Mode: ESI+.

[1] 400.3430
- over 50%: 400.343 [C23H46NO4+ (precursor)]
- 15 to 50%: 85.027 [C4H5O2+]
- up to 15%: 144.104 [C7H14NO2+]	199.075	239.239 [C16H31O+]	299.162	341.271 [C20H37O4+]	342.274	398.315
Assignment: Composition C23H46NO4+; not identified further. Likely class: Fatty Acyls. RT 8.0 min.

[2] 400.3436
- over 50%: 400.343 [C23H46NO4+ (precursor)]
- 15 to 50%: 85.028 [C4H5O2+]
- up to 15%: 239.234	341.270 [C20H37O4+]	342.271
Assignment: acylcarnitine; CAR 16:0; C23H45NO4; [M+H]+. RT 8.0 min.

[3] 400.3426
- over 50%: 400.343 [C23H46NO4+ (precursor)]
- up to 15%: 85.027 [C4H5O2+]	95.086 [C7H11+]	109.101 [C8H13+]	144.101 [C7H14NO2+]	239.239 [C16H31O+]	257.254	299.161	341.272 [C20H37O4+]	383.330
Assignment: Composition C23H46NO4+; not identified further. Likely class: Fatty Acyls. RT 8.0 min.

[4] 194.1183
- over 50%: 194.120 [C11H16NO2+ (precursor)]
- 15 to 50%: 135.043 [C8H7O2+]
- up to 15%: 147.003	148.117	149.098 [C10H13O+]	150.114	172.088	177.092 [C11H13O2+]	191.114
Assignment: Composition C11H16NO2+; not identified further. RT 8.1 min.

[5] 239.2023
- over 50%: 221.192 [C15H25O+]	239.202 [C15H27O2+ (precursor)]
- 15 to 50%: 97.102 [C7H13+]	109.101 [C8H13+]	123.117 [C9H15+]	139.110	143.107 [C8H15O2+]	147.120	157.124 [C9H17O2+]	179.180 [C13H23+]	203.181 [C15H23+]	222.200
- up to 15%: 81.070 [C6H9+]	83.086 [C6H11+]	93.067	95.081	107.083	111.110	115.070	123.086	125.126	129.092 [C7H13O2+]	137.135 [C10H17+]	151.112 [C10H15O+]	155.106 [C9H15O2+]	158.131	163.051	163.148 [C12H19+]	165.129 [C11H17O+]	166.133	178.138	179.217	183.140 [C11H19O2+]	184.140	193.191	204.188
Assignment: Ion C15H27O2+, likely [M+H]+ of C15H26O2; structure open. RT 8.2 min.

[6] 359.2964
- over 50%: 359.295 [C24H39O2+ (precursor)]
- 15 to 50%: 81.070 [C6H9+]	135.117 [C10H15+]	195.141 [C12H19O2+]	203.183	263.200 [C17H27O2+]	323.275 [C24H35+]	341.289 [C24H37O+]
- up to 15%: 95.084	109.104	118.877	121.104	123.118 [C9H15+]	132.095	136.116	149.132 [C11H17+]	151.111 [C10H15O+]	162.136	163.150 [C12H19+]	165.063	169.120	174.142	175.147 [C13H19+]	176.150	177.164 [C13H21+]	197.136	209.157	221.161	235.169 [C15H23O2+]	245.134	245.200	249.182	250.193	277.150	357.199	357.282
Assignment: Composition C24H39O2+; not identified further. RT 8.2 min.

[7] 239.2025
- over 50%: 221.191 [C15H25O+]	239.201 [C15H27O2+ (precursor)]
- 15 to 50%: 97.102 [C7H13+]	123.116 [C9H15+]	139.110	157.125	179.180 [C13H23+]	203.181 [C15H23+]
- up to 15%: 83.085 [C6H11+]	95.086 [C7H11+]	109.101 [C8H13+]	111.116 [C8H15+]	125.135	129.091 [C7H13O2+]	133.105	137.132 [C10H17+]	143.109 [C8H15O2+]	147.119	151.115	155.105	165.129 [C11H17O+]	166.135	183.141 [C11H19O2+]	204.187	222.199
Assignment: Ion C15H27O2+, likely [M+H]+ of C15H26O2; structure open. RT 8.2 min.

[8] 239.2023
- over 50%: 221.192 [C15H25O+]	239.201 [C15H27O2+ (precursor)]
- 15 to 50%: 97.100 [C7H13+]	123.119 [C9H15+]	143.108 [C8H15O2+]	157.123 [C9H17O2+]	179.179 [C13H23+]	183.140 [C11H19O2+]	203.181 [C15H23+]
- up to 15%: 81.068	83.083	93.072	95.089	109.100 [C8H13+]	111.117 [C8H15+]	125.131 [C9H17+]	129.093 [C7H13O2+]	133.103	139.114 [C9H15O+]	141.124	147.117	149.139	151.104	161.131	163.149 [C12H19+]	165.128 [C11H17O+]	169.123 [C10H17O2+]	177.162	222.191
Assignment: Ion C15H27O2+, likely [M+H]+ of C15H26O2; structure open. RT 8.2 min.

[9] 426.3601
- over 50%: 426.360 [C25H48NO4+ (precursor)]
- 15 to 50%: 85.028 [C4H5O2+]
- up to 15%: 83.084	111.116	144.105	149.096	247.240 [C18H31+]	255.156	265.262	266.262	269.178 [C15H25O4+]	362.265	367.285 [C22H39O4+]	424.340
Assignment: [M+H]+ of C25H47NO4. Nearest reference: CAR 18:1; the fit is partial. Class: acylcarnitine. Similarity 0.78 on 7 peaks. RT 8.2 min.

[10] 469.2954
- over 50%: 155.011 [C3H8O5P+]	229.049	469.291 [C22H46O8P+ (precursor)]
- 15 to 50%: 173.022
- up to 15%: 97.101 [C7H13+]	98.984 [H4O4P+]	116.995	395.259 [C19H40O6P+]
Assignment: Lipid LPG O-16:1 (C22H45O8P, [M+H]+); chains and positions are not fixed. RT 8.2 min.

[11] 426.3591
- over 50%: 426.359 [C25H48NO4+ (precursor)]
- up to 15%: 85.028 [C4H5O2+]	144.104 [C7H14NO2+]	247.243 [C18H31+]	269.173 [C15H25O4+]	311.224 [C18H31O4+]	367.286 [C22H39O4+]	424.344
Assignment: Composition C25H48NO4+; not identified further. Likely class: Fatty Acyls. RT 8.2 min.

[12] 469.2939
- over 50%: 155.012 [C3H8O5P+]
- 15 to 50%: 98.985 [H4O4P+]	173.022	229.049	469.291 [C22H46O8P+ (precursor)]
- up to 15%: 97.101 [C7H13+]	111.119	125.137	297.278 [C19H37O2+]	395.257 [C19H40O6P+]	467.253
Assignment: Lipid LPG O-16:1 (C22H45O8P, [M+H]+); chains and positions are not fixed. RT 8.2 min.

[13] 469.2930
- over 50%: 155.012
- 15 to 50%: 173.021 [C3H10O6P+]	229.049	469.294 [C22H46O8P+ (precursor)]
- up to 15%: 98.983 [H4O4P+]	230.051	297.281 [C19H37O2+]	395.263	421.275 [C21H42O6P+]
Assignment: Lipid LPG O-16:1 (C22H45O8P, [M+H]+); chains and positions are not fixed. RT 8.2 min.

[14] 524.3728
- over 50%: 184.075
- 15 to 50%: 524.373 [C26H55NO7P+ (precursor)]
- up to 15%: 185.079	341.307 [C21H41O3+]
Assignment: Composition C26H55NO7P+; not identified further. RT 8.3 min.

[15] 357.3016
- over 50%: 265.255 [C18H33O+]	339.292 [C21H39O3+]
- 15 to 50%: 95.083	97.101 [C7H13+]	109.101 [C8H13+]	247.244 [C18H31+]	357.299 [C21H41O4+ (precursor)]
- up to 15%: 75.042	81.065	82.071	83.088	85.101 [C6H13+]	93.071 [C7H9+]	121.105	126.019	133.098	135.113	139.113 [C9H15O+]	139.143	143.105	149.136	150.137	155.151	165.167	177.163 [C13H21+]	183.118	185.135	199.165	246.227	248.250	266.253	279.237	310.196	340.299	340.357	355.290
Assignment: Level 3: C21H40O4 | [M+H]+ | MG 18:1 or isomer. (monoacylglycerol). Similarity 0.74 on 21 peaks. RT 8.4 min.

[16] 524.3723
- over 50%: 184.075	524.371 [C26H55NO7P+ (precursor)]
- up to 15%: 104.107 [C5H14NO+]	125.001 [C2H6O4P+]	185.078	341.306 [C21H41O3+]	506.364 [C26H53NO6P+]
Assignment: [M+H]+ of LPC 18:0, C26H54NO7P (rule-based lipid annotation). RT 8.5 min.

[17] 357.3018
- over 50%: 265.254 [C18H33O+]	339.291 [C21H39O3+]
- 15 to 50%: 81.066	83.084 [C6H11+]	109.103 [C8H13+]	135.119 [C10H15+]	247.246	266.255	340.291	357.301 [C21H41O4+ (precursor)]
- up to 15%: 95.083	97.102 [C7H13+]	99.116 [C7H15+]	106.086	107.087 [C8H11+]	111.082 [C7H11O+]	121.105	124.120	125.098 [C8H13O+]	125.132 [C9H17+]	149.131 [C11H17+]	157.103 [C12H13+]	162.096	168.023	173.113	191.181 [C14H23+]	207.187	215.187	249.253	259.246	283.260	295.132	323.180	337.216	355.242	355.280
Assignment: Ion C21H41O4+, likely [M+H]+ of C21H40O4; structure open. Likely class: Glycerolipids. RT 8.5 min.

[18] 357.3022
- over 50%: 265.251 [C18H33O+]
- 15 to 50%: 81.068	97.102 [C7H13+]	121.103 [C9H13+]	247.254	266.262	339.290 [C21H39O3+]
- up to 15%: 83.086 [C6H11+]	85.101 [C6H13+]	88.074	95.084	110.876	111.122	125.094	135.119	149.135 [C11H17+]	153.172	157.101 [C12H13+]	165.163 [C12H21+]	177.170	189.159	196.130	205.151	227.038	262.230	281.248 [C18H33O2+]	283.272	284.268	299.263 [C18H35O3+]	308.957	318.195	339.255	339.340	340.285	342.282	355.243
Assignment: Composition C21H41O4+; not identified further. RT 8.5 min.

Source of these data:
Organism: Mus musculus
Mass spectrometer: maXis
This injection: strain: C57Bl/6; time: 11 months; treatment: high-fat diet; health: NASH, obese, no IgM; method: reverse phase C18, ESI positive, maXis Impact HD; extract: ethanol-water (9:1); material: feces; antibiotics: none
Dataset: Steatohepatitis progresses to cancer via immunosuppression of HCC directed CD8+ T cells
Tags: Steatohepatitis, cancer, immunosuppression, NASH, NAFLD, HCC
